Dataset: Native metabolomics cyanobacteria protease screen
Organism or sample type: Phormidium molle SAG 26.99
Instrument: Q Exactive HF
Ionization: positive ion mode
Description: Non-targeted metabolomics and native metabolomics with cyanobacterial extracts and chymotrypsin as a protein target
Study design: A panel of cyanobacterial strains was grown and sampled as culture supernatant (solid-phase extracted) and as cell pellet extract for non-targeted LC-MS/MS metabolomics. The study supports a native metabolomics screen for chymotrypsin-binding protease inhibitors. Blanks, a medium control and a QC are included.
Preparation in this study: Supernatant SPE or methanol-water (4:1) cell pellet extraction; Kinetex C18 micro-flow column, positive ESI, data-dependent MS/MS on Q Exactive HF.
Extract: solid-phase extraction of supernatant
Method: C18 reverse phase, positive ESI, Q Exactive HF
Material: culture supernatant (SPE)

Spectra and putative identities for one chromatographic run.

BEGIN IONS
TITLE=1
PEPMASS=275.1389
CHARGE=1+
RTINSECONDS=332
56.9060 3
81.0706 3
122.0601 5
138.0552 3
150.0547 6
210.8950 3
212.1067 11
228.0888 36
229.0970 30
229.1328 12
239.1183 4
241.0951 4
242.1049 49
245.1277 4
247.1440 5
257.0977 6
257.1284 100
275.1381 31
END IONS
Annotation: C15H19N2O3+; most likely C15H18N2O3 as [M+H]+. No structure assigned.
Peak formulas, by exact mass: 122.0601 = C7H8NO+ | 150.0547 = C8H8NO2+ | 212.1067 = C14H14NO+ (CH5NO2 lost) | 229.0970 = C13H13N2O2+ (C2H6O lost) | 242.1049 = C14H14N2O2+• | 247.1440 = C14H19N2O2+ (CO lost) | 257.1284 = C15H17N2O2+ (H2O lost) | 275.1381 = C15H19N2O3+ precursor

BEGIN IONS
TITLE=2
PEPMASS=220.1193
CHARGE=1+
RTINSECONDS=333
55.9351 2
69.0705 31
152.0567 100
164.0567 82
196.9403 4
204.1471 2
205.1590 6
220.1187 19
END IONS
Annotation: C10H14N5O+; most likely C10H13N5O as [M+H]+. No structure assigned.
Candidates for C10H13N5O [M+H]+, with the chance of each: 8-oxo-isopentenyladenine, CC(C)=CCNc1ncnc2[nH]c(=O)[nH]c12 42% | 6-(3-methylbut-2-enylimino)-3,5-dihydropurin-2-one, CC(C)=CCN=C1NC(=O)NC2=NC=NC21 18% | other 40%
Peak formulas, by exact mass: 69.0705 = C5H9+ | 152.0567 = C5H6N5O+ (C5H8 lost) | 164.0567 = C6H6N5O+ (C4H8 lost) | 220.1187 = C10H14N5O+ precursor

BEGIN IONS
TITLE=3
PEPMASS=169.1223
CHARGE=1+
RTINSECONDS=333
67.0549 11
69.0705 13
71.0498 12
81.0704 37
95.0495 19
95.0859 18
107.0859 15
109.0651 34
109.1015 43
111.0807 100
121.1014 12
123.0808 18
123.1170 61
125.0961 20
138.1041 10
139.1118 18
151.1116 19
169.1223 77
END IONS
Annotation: C10H17O2+; most likely C10H16O2 as [M+H]+. No structure assigned.
Peak formulas, by exact mass: 67.0549 = C5H7+ | 69.0705 = C5H9+ | 71.0498 = C4H7O+ (C6H10O lost) | 81.0704 = C6H9+ (C4H8O2 lost) | 95.0495 = C6H7O+ (C4H10O lost) | 95.0859 = C7H11+ (C3H6O2 lost) | 107.0859 = C8H11+ (C2H6O2 lost) | 109.0651 = C7H9O+ (C3H8O lost) | 109.1015 = C8H13+ (C2H4O2 lost) | 111.0807 = C7H11O+ (C3H6O lost) | 121.1014 = C9H13+ (CH4O2 lost) | 123.0808 = C8H11O+ (C2H6O lost) | 123.1170 = C9H15+ (CH2O2 lost) | 125.0961 = C8H13O+ (C2H4O lost) | 139.1118 = C9H15O+ (CH2O lost) | 151.1116 = C10H15O+ (H2O lost) | 169.1223 = C10H17O2+ precursor

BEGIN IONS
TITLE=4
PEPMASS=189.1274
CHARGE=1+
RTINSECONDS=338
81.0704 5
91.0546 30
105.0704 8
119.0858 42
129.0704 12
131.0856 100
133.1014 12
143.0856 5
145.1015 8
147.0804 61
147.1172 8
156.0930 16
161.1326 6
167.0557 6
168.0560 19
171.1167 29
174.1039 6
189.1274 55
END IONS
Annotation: Ion formula C13H17O+; adduct and structure open.
Peak formulas, by exact mass: 81.0704 = C6H9+ | 91.0546 = C7H7+ (C6H10O lost) | 105.0704 = C8H9+ (C5H8O lost) | 119.0858 = C9H11+ (C4H6O lost) | 129.0704 = C10H9+ (C3H8O lost) | 131.0856 = C10H11+ (C3H6O lost) | 133.1014 = C10H13+ (C3H4O lost) | 143.0856 = C11H11+ (C2H6O lost) | 145.1015 = C11H13+ (C2H4O lost) | 147.0804 = C10H11O+ (C3H6 lost) | 147.1172 = C11H15+ (C2H2O lost) | 156.0930 = C12H12+• | 161.1326 = C12H17+ (CO lost) | 171.1167 = C13H15+ (H2O lost) | 189.1274 = C13H17O+ precursor

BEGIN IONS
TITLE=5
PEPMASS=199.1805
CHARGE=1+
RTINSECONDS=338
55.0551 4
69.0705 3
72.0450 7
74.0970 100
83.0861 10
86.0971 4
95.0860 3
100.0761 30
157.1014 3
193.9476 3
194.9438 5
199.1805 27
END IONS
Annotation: C11H23N2O+; most likely C11H22N2O as [M+H]+. No structure assigned. Likely class: Organic carbonic acids and derivatives.
Candidates for C11H22N2O [M+H]+, with the chance of each: 3-cyclohexyl-1,1-diethylurea, CCN(CC)C(=O)NC1CCCCC1 20% | other 80%
Peak formulas, by exact mass: 72.0450 = C3H6NO+ | 74.0970 = C4H12N+ | 83.0861 = C6H11+ | 100.0761 = C5H10NO+ (C6H13N lost) | 199.1805 = C11H23N2O+ precursor

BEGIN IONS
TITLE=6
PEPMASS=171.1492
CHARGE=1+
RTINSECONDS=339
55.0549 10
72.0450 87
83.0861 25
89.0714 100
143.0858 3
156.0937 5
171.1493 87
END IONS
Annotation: C9H19N2O+; most likely C9H18N2O as [M+H]+. No structure assigned.
Candidates for C9H18N2O [M+H]+, with the chance of each: 3-Cyclohexyl-1,1-dimethylurea, CN(C)C(=O)NC1CCCCC1 28% | other 72%
Peak formulas, by exact mass: 55.0549 = C4H7+ | 72.0450 = C3H6NO+ (C6H13N lost) | 83.0861 = C6H11+ (C3H8N2O lost) | 89.0714 = C3H9N2O+ (C6H10 lost) | 171.1493 = C9H19N2O+ precursor

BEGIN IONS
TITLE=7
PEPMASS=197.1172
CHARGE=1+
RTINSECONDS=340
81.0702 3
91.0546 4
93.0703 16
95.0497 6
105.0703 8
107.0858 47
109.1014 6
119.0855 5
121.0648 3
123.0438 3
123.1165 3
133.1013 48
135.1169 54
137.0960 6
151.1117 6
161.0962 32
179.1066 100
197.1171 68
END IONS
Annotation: Putatively Loliolide (C11H16O3, [M+H]+): CC1(C)CC(O)CC2(C)OC(=O)C=C12.
Peak formulas, by exact mass: 81.0702 = C6H9+ | 91.0546 = C7H7+ | 93.0703 = C7H9+ | 95.0497 = C6H7O+ | 105.0703 = C8H9+ (C3H8O3 lost) | 107.0858 = C8H11+ (C3H6O3 lost) | 109.1014 = C8H13+ (C3H4O3 lost) | 119.0855 = C9H11+ (C2H6O3 lost) | 121.0648 = C8H9O+ (C3H8O2 lost) | 123.0438 = C7H7O2+ (C4H10O lost) | 123.1165 = C9H15+ (C2H2O3 lost) | 133.1013 = C10H13+ (CH2O2 + H2O lost) | 135.1169 = C10H15+ (CH2O3 lost) | 137.0960 = C9H13O+ (C2H4O2 lost) | 151.1117 = C10H15O+ (CH2O2 lost) | 161.0962 = C11H13O+ (2 H2O lost) | 179.1066 = C11H15O2+ (H2O lost) | 197.1171 = C11H17O3+ precursor

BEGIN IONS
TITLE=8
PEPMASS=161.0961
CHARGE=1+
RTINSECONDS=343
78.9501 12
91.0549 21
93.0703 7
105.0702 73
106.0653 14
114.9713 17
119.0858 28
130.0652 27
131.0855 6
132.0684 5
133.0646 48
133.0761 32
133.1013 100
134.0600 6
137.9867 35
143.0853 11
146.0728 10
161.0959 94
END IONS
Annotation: Ion formula C11H13O+; adduct and structure open. May be an in-source fragment.
Peak formulas, by exact mass: 91.0549 = C7H7+ (C4H6O lost) | 93.0703 = C7H9+ (C4H4O lost) | 105.0702 = C8H9+ (C3H4O lost) | 119.0858 = C9H11+ (C2H2O lost) | 131.0855 = C10H11+ (CH2O lost) | 133.0646 = C9H9O+ (C2H4 lost) | 133.1013 = C10H13+ (CO lost) | 143.0853 = C11H11+ (H2O lost) | 146.0728 = C10H10O+• | 161.0959 = C11H13O+ precursor

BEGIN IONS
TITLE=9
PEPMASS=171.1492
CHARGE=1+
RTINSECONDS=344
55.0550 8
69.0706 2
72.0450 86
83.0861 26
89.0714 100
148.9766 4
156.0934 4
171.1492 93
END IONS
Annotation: C9H19N2O+; most likely C9H18N2O as [M+H]+. No structure assigned.
Candidates for C9H18N2O [M+H]+, with the chance of each: 3-Cyclohexyl-1,1-dimethylurea, CN(C)C(=O)NC1CCCCC1 28% | other 72%
Peak formulas, by exact mass: 55.0550 = C4H7+ | 72.0450 = C3H6NO+ (C6H13N lost) | 83.0861 = C6H11+ (C3H8N2O lost) | 89.0714 = C3H9N2O+ (C6H10 lost) | 171.1492 = C9H19N2O+ precursor

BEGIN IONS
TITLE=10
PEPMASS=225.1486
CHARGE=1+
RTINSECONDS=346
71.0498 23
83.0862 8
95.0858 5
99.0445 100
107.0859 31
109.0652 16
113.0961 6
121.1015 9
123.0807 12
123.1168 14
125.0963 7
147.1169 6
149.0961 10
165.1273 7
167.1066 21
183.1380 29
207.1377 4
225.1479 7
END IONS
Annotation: Ion formula C13H21O3+; adduct and structure open.
Peak formulas, by exact mass: 71.0498 = C4H7O+ | 83.0862 = C6H11+ | 95.0858 = C7H11+ | 99.0445 = C5H7O2+ | 107.0859 = C8H11+ | 109.0652 = C7H9O+ | 113.0961 = C7H13O+ | 121.1015 = C9H13+ | 123.0807 = C8H11O+ | 123.1168 = C9H15+ | 125.0963 = C8H13O+ | 147.1169 = C11H15+ (C2H6O3 lost) | 149.0961 = C10H13O+ (C3H8O2 lost) | 165.1273 = C11H17O+ (C2H4O2 lost) | 167.1066 = C10H15O2+ (C3H6O lost) | 183.1380 = C11H19O2+ (C2H2O lost) | 225.1479 = C13H21O3+ precursor

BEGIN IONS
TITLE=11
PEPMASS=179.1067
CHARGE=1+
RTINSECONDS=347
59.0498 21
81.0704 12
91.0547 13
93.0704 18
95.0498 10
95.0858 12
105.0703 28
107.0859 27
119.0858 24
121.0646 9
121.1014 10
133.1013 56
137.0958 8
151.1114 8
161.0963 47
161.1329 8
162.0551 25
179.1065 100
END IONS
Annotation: Ion formula C11H15O2+; adduct and structure open.
Peak formulas, by exact mass: 59.0498 = C3H7O+ | 81.0704 = C6H9+ (C5H6O2 lost) | 91.0547 = C7H7+ (C4H8O2 lost) | 93.0704 = C7H9+ (C4H6O2 lost) | 95.0498 = C6H7O+ (C5H8O lost) | 95.0858 = C7H11+ (C4H4O2 lost) | 105.0703 = C8H9+ (C3H6O2 lost) | 107.0859 = C8H11+ (C3H4O2 lost) | 119.0858 = C9H11+ (C2H4O2 lost) | 121.0646 = C8H9O+ (C3H6O lost) | 121.1014 = C9H13+ (C2H2O2 lost) | 133.1013 = C10H13+ (CH2O2 lost) | 137.0958 = C9H13O+ (C2H2O lost) | 151.1114 = C10H15O+ (CO lost) | 161.0963 = C11H13O+ (H2O lost) | 179.1065 = C11H15O2+ precursor

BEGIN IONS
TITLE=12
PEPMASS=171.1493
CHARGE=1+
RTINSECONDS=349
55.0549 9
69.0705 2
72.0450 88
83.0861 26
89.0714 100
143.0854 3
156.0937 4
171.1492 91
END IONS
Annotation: C9H19N2O+; most likely C9H18N2O as [M+H]+. No structure assigned.
Candidates for C9H18N2O [M+H]+, with the chance of each: 3-Cyclohexyl-1,1-dimethylurea, CN(C)C(=O)NC1CCCCC1 28% | other 72%
Peak formulas, by exact mass: 55.0549 = C4H7+ | 72.0450 = C3H6NO+ (C6H13N lost) | 83.0861 = C6H11+ (C3H8N2O lost) | 89.0714 = C3H9N2O+ (C6H10 lost) | 171.1492 = C9H19N2O+ precursor

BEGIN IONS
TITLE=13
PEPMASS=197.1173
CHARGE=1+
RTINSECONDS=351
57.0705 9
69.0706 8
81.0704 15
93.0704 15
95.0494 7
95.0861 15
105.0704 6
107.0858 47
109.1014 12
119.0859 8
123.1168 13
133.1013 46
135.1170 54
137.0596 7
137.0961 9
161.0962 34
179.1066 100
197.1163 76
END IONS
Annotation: [M+H]+ of Loliolide (C11H16O3); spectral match. CC1(C)CC(O)CC2(C)OC(=O)C=C12.
Peak formulas, by exact mass: 81.0704 = C6H9+ | 93.0704 = C7H9+ | 95.0494 = C6H7O+ | 95.0861 = C7H11+ | 105.0704 = C8H9+ (C3H8O3 lost) | 107.0858 = C8H11+ (C3H6O3 lost) | 109.1014 = C8H13+ (C3H4O3 lost) | 119.0859 = C9H11+ (C2H6O3 lost) | 123.1168 = C9H15+ (C2H2O3 lost) | 133.1013 = C10H13+ (CH2O2 + H2O lost) | 135.1170 = C10H15+ (CH2O3 lost) | 137.0596 = C8H9O2+ (C3H8O lost) | 137.0961 = C9H13O+ (C2H4O2 lost) | 161.0962 = C11H13O+ (2 H2O lost) | 179.1066 = C11H15O2+ (H2O lost) | 197.1163 = C11H17O3+ precursor

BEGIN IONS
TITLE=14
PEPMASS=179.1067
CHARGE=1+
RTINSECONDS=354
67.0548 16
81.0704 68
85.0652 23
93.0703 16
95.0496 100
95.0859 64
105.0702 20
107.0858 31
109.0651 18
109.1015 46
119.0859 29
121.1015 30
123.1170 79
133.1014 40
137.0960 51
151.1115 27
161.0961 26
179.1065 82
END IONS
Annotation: Ion formula C11H15O2+; adduct and structure open. Possibly an in-source product of 13.
Peak formulas, by exact mass: 67.0548 = C5H7+ | 81.0704 = C6H9+ (C5H6O2 lost) | 85.0652 = C5H9O+ (C6H6O lost) | 93.0703 = C7H9+ (C4H6O2 lost) | 95.0496 = C6H7O+ (C5H8O lost) | 95.0859 = C7H11+ (C4H4O2 lost) | 105.0702 = C8H9+ (C3H6O2 lost) | 107.0858 = C8H11+ (C3H4O2 lost) | 109.0651 = C7H9O+ (C4H6O lost) | 109.1015 = C8H13+ (C3H2O2 lost) | 119.0859 = C9H11+ (C2H4O2 lost) | 121.1015 = C9H13+ (C2H2O2 lost) | 123.1170 = C9H15+ (C2O2 lost) | 133.1014 = C10H13+ (CH2O2 lost) | 137.0960 = C9H13O+ (C2H2O lost) | 151.1115 = C10H15O+ (CO lost) | 161.0961 = C11H13O+ (H2O lost) | 179.1065 = C11H15O2+ precursor

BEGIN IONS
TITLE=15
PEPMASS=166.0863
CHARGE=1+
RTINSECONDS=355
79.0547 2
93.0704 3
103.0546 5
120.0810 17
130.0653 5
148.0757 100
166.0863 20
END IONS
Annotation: C9H12NO2+; most likely C9H11NO2 as [M+H]+. No structure assigned.
Peak formulas, by exact mass: 103.0546 = C8H7+ (CH5NO2 lost) | 120.0810 = C8H10N+ (CH2O2 lost) | 130.0653 = C9H8N+ (2 H2O lost) | 148.0757 = C9H10NO+ (H2O lost) | 166.0863 = C9H12NO2+ precursor

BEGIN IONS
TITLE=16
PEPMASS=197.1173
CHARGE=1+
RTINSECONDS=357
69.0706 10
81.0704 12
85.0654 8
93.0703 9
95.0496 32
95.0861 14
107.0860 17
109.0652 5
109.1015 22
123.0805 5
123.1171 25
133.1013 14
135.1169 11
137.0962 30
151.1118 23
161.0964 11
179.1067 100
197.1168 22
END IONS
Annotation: Formula C11H16O3, ion [M+H]+. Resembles Loliolide (CC1(C)CC(O)CC2(C)OC(=O)C=C12) but not peak for peak; possibly an isomer. Compound class: Benzofurans.
Peak formulas, by exact mass: 81.0704 = C6H9+ | 93.0703 = C7H9+ | 95.0496 = C6H7O+ | 95.0861 = C7H11+ | 107.0860 = C8H11+ (C3H6O3 lost) | 109.0652 = C7H9O+ (C4H8O2 lost) | 109.1015 = C8H13+ (C3H4O3 lost) | 123.0805 = C8H11O+ (C3H6O2 lost) | 123.1171 = C9H15+ (C2H2O3 lost) | 133.1013 = C10H13+ (CH2O2 + H2O lost) | 135.1169 = C10H15+ (CH2O3 lost) | 137.0962 = C9H13O+ (C2H4O2 lost) | 151.1118 = C10H15O+ (CH2O2 lost) | 161.0964 = C11H13O+ (2 H2O lost) | 179.1067 = C11H15O2+ (H2O lost) | 197.1168 = C11H17O3+ precursor

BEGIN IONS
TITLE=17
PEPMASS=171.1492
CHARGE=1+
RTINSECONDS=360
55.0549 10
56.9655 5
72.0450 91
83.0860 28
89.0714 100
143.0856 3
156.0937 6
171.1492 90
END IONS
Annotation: C9H19N2O+; most likely C9H18N2O as [M+H]+. No structure assigned.
Candidates for C9H18N2O [M+H]+, with the chance of each: 3-Cyclohexyl-1,1-dimethylurea, CN(C)C(=O)NC1CCCCC1 28% | other 72%
Peak formulas, by exact mass: 55.0549 = C4H7+ | 72.0450 = C3H6NO+ (C6H13N lost) | 83.0860 = C6H11+ (C3H8N2O lost) | 89.0714 = C3H9N2O+ (C6H10 lost) | 171.1492 = C9H19N2O+ precursor

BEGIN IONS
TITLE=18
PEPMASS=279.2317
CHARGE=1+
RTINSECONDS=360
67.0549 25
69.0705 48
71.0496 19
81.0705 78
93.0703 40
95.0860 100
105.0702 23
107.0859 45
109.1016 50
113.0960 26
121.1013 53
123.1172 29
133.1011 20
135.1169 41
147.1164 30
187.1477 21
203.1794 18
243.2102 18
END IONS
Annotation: Ion formula C18H31O2+; adduct and structure open. Likely class: Fatty Acyls.
Peak formulas, by exact mass: 67.0549 = C5H7+ | 69.0705 = C5H9+ | 71.0496 = C4H7O+ | 81.0705 = C6H9+ | 93.0703 = C7H9+ | 95.0860 = C7H11+ | 105.0702 = C8H9+ | 107.0859 = C8H11+ | 109.1016 = C8H13+ | 113.0960 = C7H13O+ | 121.1013 = C9H13+ | 123.1172 = C9H15+ | 133.1011 = C10H13+ | 135.1169 = C10H15+ | 147.1164 = C11H15+ | 203.1794 = C15H23+ (C3H8O2 lost)

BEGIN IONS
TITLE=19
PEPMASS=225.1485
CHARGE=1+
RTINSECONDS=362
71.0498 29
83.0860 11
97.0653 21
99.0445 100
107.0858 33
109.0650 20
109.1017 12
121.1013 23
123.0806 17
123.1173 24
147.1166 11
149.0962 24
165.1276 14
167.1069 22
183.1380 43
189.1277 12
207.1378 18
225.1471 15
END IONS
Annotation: Ion formula C13H21O3+; adduct and structure open.
Peak formulas, by exact mass: 71.0498 = C4H7O+ | 83.0860 = C6H11+ | 97.0653 = C6H9O+ | 99.0445 = C5H7O2+ | 107.0858 = C8H11+ | 109.0650 = C7H9O+ | 109.1017 = C8H13+ | 121.1013 = C9H13+ | 123.0806 = C8H11O+ | 123.1173 = C9H15+ | 147.1166 = C11H15+ (C2H6O3 lost) | 149.0962 = C10H13O+ (C3H8O2 lost) | 165.1276 = C11H17O+ (C2H4O2 lost) | 167.1069 = C10H15O2+ (C3H6O lost) | 183.1380 = C11H19O2+ (C2H2O lost) | 189.1277 = C13H17O+ (2 H2O lost) | 207.1378 = C13H19O2+ (H2O lost) | 225.1471 = C13H21O3+ precursor

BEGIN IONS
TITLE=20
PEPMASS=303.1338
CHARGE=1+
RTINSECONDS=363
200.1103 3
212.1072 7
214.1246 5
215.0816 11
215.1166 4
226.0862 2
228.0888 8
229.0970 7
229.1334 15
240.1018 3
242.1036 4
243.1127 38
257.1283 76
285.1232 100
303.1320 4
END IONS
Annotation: C16H19N2O4+; most likely C16H18N2O4 as [M+H]+. No structure assigned.
Candidates for C16H18N2O4 [M+H]+, with the chance of each: C=CC1=C(C)C(=CC2=C(C)C(CCC(=O)O)C(=O)N2)NC1=O 23% | C=CC1=C(C)C(=O)NC1=CC1=C(C)C(CCC(=O)O)C(=O)N1 23% | other 54%
Peak formulas, by exact mass: 212.1072 = C14H14NO+ (C2H5NO3 lost) | 215.0816 = C12H11N2O2+ (C4H8O2 lost) | 229.0970 = C13H13N2O2+ (C3H6O2 lost) | 229.1334 = C14H17N2O+ (C2H2O3 lost) | 243.1127 = C14H15N2O2+ (C2H4O2 lost) | 257.1283 = C15H17N2O2+ (CH2O2 lost) | 285.1232 = C16H17N2O3+ (H2O lost) | 303.1320 = C16H19N2O4+ precursor

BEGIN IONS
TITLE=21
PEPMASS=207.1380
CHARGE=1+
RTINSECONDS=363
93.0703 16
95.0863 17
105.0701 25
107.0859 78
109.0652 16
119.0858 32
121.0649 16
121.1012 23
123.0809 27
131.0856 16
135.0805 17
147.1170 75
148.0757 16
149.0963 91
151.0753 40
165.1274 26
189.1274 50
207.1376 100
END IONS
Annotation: Ion formula C13H19O2+; adduct and structure open. Possibly an in-source product of 19.
Peak formulas, by exact mass: 93.0703 = C7H9+ | 95.0863 = C7H11+ | 105.0701 = C8H9+ | 107.0859 = C8H11+ | 109.0652 = C7H9O+ (C6H10O lost) | 119.0858 = C9H11+ (C4H8O2 lost) | 121.0649 = C8H9O+ (C5H10O lost) | 121.1012 = C9H13+ (C4H6O2 lost) | 123.0809 = C8H11O+ (C5H8O lost) | 131.0856 = C10H11+ (C3H8O2 lost) | 135.0805 = C9H11O+ (C4H8O lost) | 147.1170 = C11H15+ (C2H4O2 lost) | 149.0963 = C10H13O+ (C3H6O lost) | 151.0753 = C9H11O2+ (C4H8 lost) | 165.1274 = C11H17O+ (C2H2O lost) | 189.1274 = C13H17O+ (H2O lost) | 207.1376 = C13H19O2+ precursor

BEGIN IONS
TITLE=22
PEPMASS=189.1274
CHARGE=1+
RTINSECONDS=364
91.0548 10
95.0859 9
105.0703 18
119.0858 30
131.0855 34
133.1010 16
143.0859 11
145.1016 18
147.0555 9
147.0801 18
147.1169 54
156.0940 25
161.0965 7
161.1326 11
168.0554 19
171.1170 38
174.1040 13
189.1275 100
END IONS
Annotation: Ion formula C13H17O+; adduct and structure open.
Peak formulas, by exact mass: 91.0548 = C7H7+ (C6H10O lost) | 95.0859 = C7H11+ (C6H6O lost) | 105.0703 = C8H9+ (C5H8O lost) | 119.0858 = C9H11+ (C4H6O lost) | 131.0855 = C10H11+ (C3H6O lost) | 133.1010 = C10H13+ (C3H4O lost) | 143.0859 = C11H11+ (C2H6O lost) | 145.1016 = C11H13+ (C2H4O lost) | 147.0801 = C10H11O+ (C3H6 lost) | 147.1169 = C11H15+ (C2H2O lost) | 156.0940 = C12H12+• | 161.0965 = C11H13O+ (C2H4 lost) | 161.1326 = C12H17+ (CO lost) | 171.1170 = C13H15+ (H2O lost) | 174.1040 = C12H14O+• | 189.1275 = C13H17O+ precursor

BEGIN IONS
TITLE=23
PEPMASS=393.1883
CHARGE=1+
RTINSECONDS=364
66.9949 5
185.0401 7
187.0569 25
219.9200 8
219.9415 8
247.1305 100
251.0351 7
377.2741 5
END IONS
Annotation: Not annotated.

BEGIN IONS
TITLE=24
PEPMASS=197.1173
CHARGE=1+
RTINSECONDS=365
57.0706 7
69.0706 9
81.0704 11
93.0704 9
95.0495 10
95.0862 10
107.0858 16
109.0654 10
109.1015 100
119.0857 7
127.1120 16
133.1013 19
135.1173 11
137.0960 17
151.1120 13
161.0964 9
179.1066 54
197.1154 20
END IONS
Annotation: Ion formula C11H17O3+; adduct and structure open.
Peak formulas, by exact mass: 57.0706 = C4H9+ | 69.0706 = C5H9+ | 81.0704 = C6H9+ | 93.0704 = C7H9+ | 95.0495 = C6H7O+ | 95.0862 = C7H11+ | 107.0858 = C8H11+ (C3H6O3 lost) | 109.0654 = C7H9O+ (C4H8O2 lost) | 109.1015 = C8H13+ (C3H4O3 lost) | 119.0857 = C9H11+ (C2H6O3 lost) | 127.1120 = C8H15O+ (C3H2O2 lost) | 133.1013 = C10H13+ (CH2O2 + H2O lost) | 135.1173 = C10H15+ (CH2O3 lost) | 137.0960 = C9H13O+ (C2H4O2 lost) | 151.1120 = C10H15O+ (CH2O2 lost) | 161.0964 = C11H13O+ (2 H2O lost) | 179.1066 = C11H15O2+ (H2O lost) | 197.1154 = C11H17O3+ precursor

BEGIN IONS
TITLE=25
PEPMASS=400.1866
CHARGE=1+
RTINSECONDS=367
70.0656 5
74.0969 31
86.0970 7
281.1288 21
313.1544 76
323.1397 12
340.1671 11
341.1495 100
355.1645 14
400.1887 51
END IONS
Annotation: Ion formula C21H26N3O5+; adduct and structure open.
Peak formulas, by exact mass: 70.0656 = C4H8N+ | 74.0969 = C4H12N+ | 86.0970 = C5H12N+ | 281.1288 = C17H17N2O2+ | 323.1397 = C19H19N2O3+ (C2H7NO2 lost) | 340.1671 = C19H22N3O3+ (C2H4O2 lost) | 341.1495 = C19H21N2O4+ (C2H5NO lost) | 400.1887 = C21H26N3O5+ precursor

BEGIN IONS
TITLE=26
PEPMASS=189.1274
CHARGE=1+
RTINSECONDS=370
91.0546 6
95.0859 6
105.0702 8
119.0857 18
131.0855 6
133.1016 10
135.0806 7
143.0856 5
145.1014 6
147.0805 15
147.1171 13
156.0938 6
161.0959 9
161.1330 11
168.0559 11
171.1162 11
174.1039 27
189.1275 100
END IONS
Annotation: Ion formula C13H17O+; adduct and structure open.
Peak formulas, by exact mass: 91.0546 = C7H7+ (C6H10O lost) | 95.0859 = C7H11+ (C6H6O lost) | 105.0702 = C8H9+ (C5H8O lost) | 119.0857 = C9H11+ (C4H6O lost) | 131.0855 = C10H11+ (C3H6O lost) | 133.1016 = C10H13+ (C3H4O lost) | 135.0806 = C9H11O+ (C4H6 lost) | 143.0856 = C11H11+ (C2H6O lost) | 145.1014 = C11H13+ (C2H4O lost) | 147.0805 = C10H11O+ (C3H6 lost) | 147.1171 = C11H15+ (C2H2O lost) | 156.0938 = C12H12+• | 161.0959 = C11H13O+ (C2H4 lost) | 161.1330 = C12H17+ (CO lost) | 174.1039 = C12H14O+• | 189.1275 = C13H17O+ precursor

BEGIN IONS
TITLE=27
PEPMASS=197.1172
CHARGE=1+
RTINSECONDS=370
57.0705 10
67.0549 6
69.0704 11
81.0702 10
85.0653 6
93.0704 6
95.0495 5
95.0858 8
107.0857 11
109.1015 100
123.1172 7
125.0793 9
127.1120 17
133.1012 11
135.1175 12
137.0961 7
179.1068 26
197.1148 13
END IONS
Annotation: Ion formula C11H17O3+; adduct and structure open.
Peak formulas, by exact mass: 57.0705 = C4H9+ | 67.0549 = C5H7+ | 69.0704 = C5H9+ | 81.0702 = C6H9+ | 85.0653 = C5H9O+ | 93.0704 = C7H9+ | 95.0495 = C6H7O+ | 95.0858 = C7H11+ | 107.0857 = C8H11+ (C3H6O3 lost) | 109.1015 = C8H13+ (C3H4O3 lost) | 123.1172 = C9H15+ (C2H2O3 lost) | 127.1120 = C8H15O+ (C3H2O2 lost) | 133.1012 = C10H13+ (CH2O2 + H2O lost) | 135.1175 = C10H15+ (CH2O3 lost) | 137.0961 = C9H13O+ (C2H4O2 lost) | 179.1068 = C11H15O2+ (H2O lost)

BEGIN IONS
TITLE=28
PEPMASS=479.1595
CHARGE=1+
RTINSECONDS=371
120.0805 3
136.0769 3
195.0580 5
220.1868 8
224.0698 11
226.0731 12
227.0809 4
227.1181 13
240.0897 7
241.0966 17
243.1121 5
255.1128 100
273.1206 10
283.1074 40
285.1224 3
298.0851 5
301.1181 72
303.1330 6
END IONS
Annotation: Not annotated.

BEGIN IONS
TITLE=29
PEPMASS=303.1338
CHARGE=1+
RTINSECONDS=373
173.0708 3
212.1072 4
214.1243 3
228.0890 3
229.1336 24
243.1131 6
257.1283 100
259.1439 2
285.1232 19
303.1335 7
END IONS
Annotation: C16H19N2O4+; most likely C16H18N2O4 as [M+H]+. No structure assigned.
Candidates for C16H18N2O4 [M+H]+, with the chance of each: C=CC1=C(C)C(=CC2=C(C)C(CCC(=O)O)C(=O)N2)NC1=O 10% | CCC1=C(C)C(=O)NC1=CC1=NC(=O)C(CCC(=O)O)=C1C (in silico) 7% | other 83%
Peak formulas, by exact mass: 229.1336 = C14H17N2O+ (C2H2O3 lost) | 243.1131 = C14H15N2O2+ (C2H4O2 lost) | 257.1283 = C15H17N2O2+ (CH2O2 lost) | 285.1232 = C16H17N2O3+ (H2O lost) | 303.1335 = C16H19N2O4+ precursor
